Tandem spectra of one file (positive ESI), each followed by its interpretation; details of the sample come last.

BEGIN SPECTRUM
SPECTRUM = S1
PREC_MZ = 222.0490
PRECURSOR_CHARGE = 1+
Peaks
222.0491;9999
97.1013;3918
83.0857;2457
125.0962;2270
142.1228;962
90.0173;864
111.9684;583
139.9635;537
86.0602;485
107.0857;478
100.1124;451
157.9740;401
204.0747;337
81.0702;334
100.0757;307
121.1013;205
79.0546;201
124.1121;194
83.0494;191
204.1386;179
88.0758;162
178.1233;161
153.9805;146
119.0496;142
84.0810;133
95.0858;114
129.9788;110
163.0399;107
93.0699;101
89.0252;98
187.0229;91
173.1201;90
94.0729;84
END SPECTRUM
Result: Likely formula C8H16BrNO ([M+H]+, ion C8H17BrNO+). Retention 7.1 min.
Candidates for C8H16BrNO [M+H]+, with the chance of each: 0.50 8-bromooctanamide, NC(=O)CCCCCCCBr; 0.50 none of these
Peak formulas, by exact mass: m/z 222.0491 C8H17BrNO+ (precursor); m/z 142.1228 C8H16NO+ (HBr lost); m/z 124.1121 C8H14N+ (H3BrO lost); m/z 107.0857 C8H11+; m/z 100.1124 C6H14N+; m/z 100.0757 C5H10NO+; m/z 97.1013 C7H13+; m/z 88.0758 C4H10NO+; m/z 86.0602 C4H8NO+; m/z 83.0857 C6H11+; m/z 83.0494 C5H7O+; m/z 81.0702 C6H9+; m/z 79.0546 C6H7+

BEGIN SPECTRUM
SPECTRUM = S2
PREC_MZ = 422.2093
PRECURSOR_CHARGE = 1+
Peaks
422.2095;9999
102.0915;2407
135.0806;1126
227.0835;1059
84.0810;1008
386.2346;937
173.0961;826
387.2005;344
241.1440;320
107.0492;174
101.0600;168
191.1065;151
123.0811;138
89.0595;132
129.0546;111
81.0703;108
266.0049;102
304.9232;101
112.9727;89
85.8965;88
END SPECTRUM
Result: Likely formula C23H32ClNO4 ([M+H]+, ion C23H33ClNO4+). Retention 7.3 min.
Candidates for C23H32ClNO4 [M+H]+, with the chance of each: 0.12 CN(C)CC(O)COc1ccc(C(C)(C)c2ccc(OCC(O)CCl)cc2)cc1 (in silico); 0.07 CCNCC(O)COc1ccc(C(C)(C)c2ccc(OCC(O)CCl)cc2)cc1 (in silico); 0.81 none of these
Peak formulas, by exact mass: m/z 422.2095 C23H33ClNO4+ (precursor); m/z 241.1440 C13H21O4+; m/z 227.0835 C12H16ClO2+; m/z 191.1065 C12H15O2+; m/z 173.0961 C12H13O+; m/z 135.0806 C9H11O+; m/z 129.0546 C6H9O3+; m/z 123.0811 C8H11O+; m/z 107.0492 C7H7O+; m/z 102.0915 C5H12NO+; m/z 101.0600 C5H9O2+; m/z 84.0810 C5H10N+; m/z 81.0703 C6H9+

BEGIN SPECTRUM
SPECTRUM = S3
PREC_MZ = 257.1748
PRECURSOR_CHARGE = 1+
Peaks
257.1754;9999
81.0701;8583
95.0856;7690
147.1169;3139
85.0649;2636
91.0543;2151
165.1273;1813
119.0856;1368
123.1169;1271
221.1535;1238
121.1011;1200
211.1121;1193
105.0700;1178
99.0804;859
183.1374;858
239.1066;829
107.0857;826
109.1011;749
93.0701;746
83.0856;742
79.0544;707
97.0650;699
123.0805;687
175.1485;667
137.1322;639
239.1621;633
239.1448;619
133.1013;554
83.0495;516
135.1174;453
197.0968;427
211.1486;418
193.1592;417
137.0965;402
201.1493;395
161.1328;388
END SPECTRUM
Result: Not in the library, but it fragments like FA 12:2;O2 offset by +28.0313 = +C2H4. 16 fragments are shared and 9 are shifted. Formula C14H24O4, [M+H]+. The scaffold is a hypothesis. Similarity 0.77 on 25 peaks. Retention 8.5 min.
Peak formulas, by exact mass: m/z 257.1754 C14H25O4+ (precursor); m/z 221.1535 C14H21O2+ (2 H2O lost); m/z 193.1592 C13H21O+ (CH2O2 + H2O lost); m/z 183.1374 C11H19O2+ (C3H6O2 lost); m/z 175.1485 C13H19+ (CH6O4 lost); m/z 165.1273 C11H17O+ (C3H8O3 lost); m/z 161.1328 C12H17+ (C2H8O4 lost); m/z 147.1169 C11H15+; m/z 137.1322 C10H17+; m/z 137.0965 C9H13O+; m/z 135.1174 C10H15+; m/z 133.1013 C10H13+; m/z 123.1169 C9H15+; m/z 123.0805 C8H11O+; m/z 121.1011 C9H13+; m/z 119.0856 C9H11+; m/z 109.1011 C8H13+; m/z 107.0857 C8H11+; m/z 105.0700 C8H9+; m/z 99.0804 C6H11O+; m/z 97.0650 C6H9O+; m/z 95.0856 C7H11+; m/z 93.0701 C7H9+; m/z 91.0543 C7H7+; m/z 85.0649 C5H9O+; m/z 83.0856 C6H11+; m/z 83.0495 C5H7O+; m/z 81.0701 C6H9+; m/z 79.0544 C6H7+

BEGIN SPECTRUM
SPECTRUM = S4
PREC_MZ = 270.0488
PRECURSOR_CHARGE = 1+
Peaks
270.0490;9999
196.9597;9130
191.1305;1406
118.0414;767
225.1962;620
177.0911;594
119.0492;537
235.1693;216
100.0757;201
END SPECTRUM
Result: Likely formula C12H16BrNO ([M+H]+, ion C12H17BrNO+). Class: Benzene and substituted derivatives. Retention 8.5 min.
Candidates for C12H16BrNO [M+H]+, with the chance of each: 0.45 4-(bromomethyl)-N,N-diethylbenzamide, CCN(CC)C(=O)c1ccc(CBr)cc1; 0.55 none of these
Peak formulas, by exact mass: m/z 270.0490 C12H17BrNO+ (precursor); m/z 196.9597 C8H6BrO+ (C4H11N lost); m/z 191.1305 C12H17NO+•; m/z 119.0492 C8H7O+

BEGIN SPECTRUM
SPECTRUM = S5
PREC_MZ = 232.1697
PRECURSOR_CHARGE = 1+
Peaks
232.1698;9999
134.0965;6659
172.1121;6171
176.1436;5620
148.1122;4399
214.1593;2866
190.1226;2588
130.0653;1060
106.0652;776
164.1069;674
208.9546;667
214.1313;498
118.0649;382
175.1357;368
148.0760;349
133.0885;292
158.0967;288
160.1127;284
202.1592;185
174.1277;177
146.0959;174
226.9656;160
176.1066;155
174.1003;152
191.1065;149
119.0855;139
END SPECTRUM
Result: Likely formula C15H21NO ([M+H]+, ion C15H22NO+). Retention 9.1 min.
Peak formulas, by exact mass: m/z 232.1698 C15H22NO+ (precursor); m/z 214.1593 C15H20N+ (H2O lost); m/z 190.1226 C12H16NO+ (C3H6 lost); m/z 176.1436 C12H18N+ (C3H4O lost); m/z 172.1121 C12H14N+ (C3H8O lost); m/z 164.1069 C10H14NO+ (C5H8 lost); m/z 160.1127 C11H14N+ (C4H8O lost); m/z 158.0967 C11H12N+ (C4H10O lost); m/z 148.1122 C10H14N+ (C5H8O lost); m/z 148.0760 C9H10NO+ (C6H12 lost); m/z 134.0965 C9H12N+ (C6H10O lost); m/z 130.0653 C9H8N+; m/z 118.0649 C8H8N+; m/z 106.0652 C7H8N+

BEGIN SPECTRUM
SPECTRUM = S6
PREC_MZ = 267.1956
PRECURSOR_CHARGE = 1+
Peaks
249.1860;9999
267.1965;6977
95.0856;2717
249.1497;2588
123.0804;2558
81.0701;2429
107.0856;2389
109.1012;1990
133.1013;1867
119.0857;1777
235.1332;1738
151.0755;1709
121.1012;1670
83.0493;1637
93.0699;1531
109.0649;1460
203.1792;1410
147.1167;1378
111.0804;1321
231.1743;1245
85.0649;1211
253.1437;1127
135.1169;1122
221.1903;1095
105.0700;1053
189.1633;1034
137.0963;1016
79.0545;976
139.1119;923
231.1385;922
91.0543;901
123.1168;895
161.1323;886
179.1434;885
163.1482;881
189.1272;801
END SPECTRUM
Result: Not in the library, but it fragments like b-Caryophyllene oxide (C=C1CCC2OC2(C)CCC2C1CC2(C)C) offset by +46.0055 = +CH2O2. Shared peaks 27, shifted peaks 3. So [M+H]+ of C16H26O3. The formula is firmer than the structure. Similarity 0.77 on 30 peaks. Retention 9.3 min.
Peak formulas, by exact mass: m/z 267.1965 C16H27O3+ (precursor); m/z 249.1860 C16H25O2+ (H2O lost); m/z 221.1903 C15H25O+ (CH2O2 lost); m/z 203.1792 C15H23+ (CH2O2 + H2O lost); m/z 179.1434 C12H19O+ (C4H8O2 lost); m/z 163.1482 C12H19+; m/z 161.1323 C12H17+; m/z 151.0755 C9H11O2+; m/z 147.1167 C11H15+; m/z 139.1119 C9H15O+; m/z 137.0963 C9H13O+; m/z 135.1169 C10H15+; m/z 133.1013 C10H13+; m/z 123.1168 C9H15+; m/z 123.0804 C8H11O+; m/z 121.1012 C9H13+; m/z 119.0857 C9H11+; m/z 111.0804 C7H11O+; m/z 109.1012 C8H13+; m/z 109.0649 C7H9O+; m/z 107.0856 C8H11+; m/z 105.0700 C8H9+; m/z 95.0856 C7H11+; m/z 93.0699 C7H9+; m/z 91.0543 C7H7+; m/z 85.0649 C5H9O+; m/z 83.0493 C5H7O+; m/z 81.0701 C6H9+; m/z 79.0545 C6H7+

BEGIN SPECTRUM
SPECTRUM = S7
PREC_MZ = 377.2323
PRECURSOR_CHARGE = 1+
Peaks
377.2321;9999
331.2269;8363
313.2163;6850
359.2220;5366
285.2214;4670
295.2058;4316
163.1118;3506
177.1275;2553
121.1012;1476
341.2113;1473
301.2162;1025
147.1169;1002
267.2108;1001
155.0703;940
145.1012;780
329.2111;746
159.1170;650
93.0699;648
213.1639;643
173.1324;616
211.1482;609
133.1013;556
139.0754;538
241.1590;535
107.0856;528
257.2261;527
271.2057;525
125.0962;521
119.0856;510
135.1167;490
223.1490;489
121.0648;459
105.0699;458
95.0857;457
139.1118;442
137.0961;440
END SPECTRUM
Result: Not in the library, but it fragments like a known compound (C=CC1(C)CC(O)C2(CCC3C(C)(C(=O)O)CCCC3(C)C2=O)C1) offset by +42.0106 = +C2H2O. 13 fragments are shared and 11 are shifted. Likely C22H32O5, observed as [M+H]+. Treat the relationship as a lead only. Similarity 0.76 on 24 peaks. Retention 9.3 min.
Peak formulas, by exact mass: m/z 377.2321 C22H33O5+ (precursor); m/z 359.2220 C22H31O4+ (H2O lost); m/z 341.2113 C22H29O3+ (2 H2O lost); m/z 331.2269 C21H31O3+ (CH2O2 lost); m/z 313.2163 C21H29O2+ (CH2O2 + H2O lost); m/z 295.2058 C21H27O+ (CH6O4 lost); m/z 285.2214 C20H29O+ (C2H4O4 lost); m/z 271.2057 C19H27O+; m/z 211.1482 C16H19+; m/z 177.1275 C12H17O+; m/z 173.1324 C13H17+; m/z 163.1118 C11H15O+; m/z 159.1170 C12H15+; m/z 147.1169 C11H15+; m/z 145.1012 C11H13+; m/z 139.1118 C9H15O+; m/z 135.1167 C10H15+; m/z 133.1013 C10H13+; m/z 121.1012 C9H13+; m/z 119.0856 C9H11+; m/z 107.0856 C8H11+; m/z 105.0699 C8H9+

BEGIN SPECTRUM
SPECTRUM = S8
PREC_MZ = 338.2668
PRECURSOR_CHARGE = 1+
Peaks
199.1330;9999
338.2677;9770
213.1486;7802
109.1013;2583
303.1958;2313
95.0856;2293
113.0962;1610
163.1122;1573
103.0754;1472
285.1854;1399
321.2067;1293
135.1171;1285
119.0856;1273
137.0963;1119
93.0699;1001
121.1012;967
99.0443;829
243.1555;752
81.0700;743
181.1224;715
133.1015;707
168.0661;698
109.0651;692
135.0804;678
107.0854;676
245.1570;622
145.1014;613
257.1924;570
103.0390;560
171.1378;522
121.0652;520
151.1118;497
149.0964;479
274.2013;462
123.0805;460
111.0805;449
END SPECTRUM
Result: Ion formula C18H37NNaO3+; adduct and structure open. Another ion of the same compound would help confirm this. Retention 9.5 min.
Peak formulas, by exact mass: m/z 338.2677 C18H37NNaO3+ (precursor); m/z 213.1486 C12H21O3+; m/z 199.1330 C11H19O3+; m/z 181.1224 C11H17O2+; m/z 171.1378 C10H19O2+; m/z 163.1122 C11H15O+; m/z 151.1118 C10H15O+; m/z 149.0964 C10H13O+; m/z 145.1014 C11H13+; m/z 137.0963 C9H13O+; m/z 135.1171 C10H15+; m/z 135.0804 C9H11O+; m/z 133.1015 C10H13+; m/z 123.0805 C8H11O+; m/z 121.1012 C9H13+; m/z 121.0652 C8H9O+; m/z 119.0856 C9H11+; m/z 113.0962 C7H13O+; m/z 111.0805 C7H11O+; m/z 109.1013 C8H13+; m/z 109.0651 C7H9O+; m/z 107.0854 C8H11+; m/z 103.0754 C5H11O2+; m/z 103.0390 C4H7O3+; m/z 99.0443 C5H7O2+; m/z 95.0856 C7H11+; m/z 93.0699 C7H9+; m/z 81.0700 C6H9+

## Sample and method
Source given for the study: environmental samples
Instrument: Q Exactive
Study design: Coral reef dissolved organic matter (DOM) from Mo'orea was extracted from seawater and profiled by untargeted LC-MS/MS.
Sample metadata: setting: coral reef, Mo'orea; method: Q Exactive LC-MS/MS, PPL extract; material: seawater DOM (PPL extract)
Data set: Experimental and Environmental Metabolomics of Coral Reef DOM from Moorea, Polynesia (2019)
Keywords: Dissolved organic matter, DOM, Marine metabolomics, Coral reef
